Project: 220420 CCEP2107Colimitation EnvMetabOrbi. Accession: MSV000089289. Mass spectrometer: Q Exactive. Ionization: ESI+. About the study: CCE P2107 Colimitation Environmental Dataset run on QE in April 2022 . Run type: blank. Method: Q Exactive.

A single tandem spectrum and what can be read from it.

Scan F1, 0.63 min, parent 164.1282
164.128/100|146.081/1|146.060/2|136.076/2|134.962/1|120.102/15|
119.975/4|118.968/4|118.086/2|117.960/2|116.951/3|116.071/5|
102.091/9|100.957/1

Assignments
F1 (164.1282): The ion is C7H18NO3+. (p = 0.92).
Ranked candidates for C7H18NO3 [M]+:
- tris(2-hydroxyethyl)-methylazanium, C[N+](CCO)(CCO)CCO (45%)
- none of these (55%)
Fragment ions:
- 102.091: C5H12NO+ (loss of C2H6O2)
- 116.071: C5H10NO2+ (loss of C2H8O)
- 118.086: C5H12NO2+ (loss of C2H6O)
- 120.102: C5H14NO2+ (loss of C2H4O)
- 164.128: C7H18NO3+ precursor
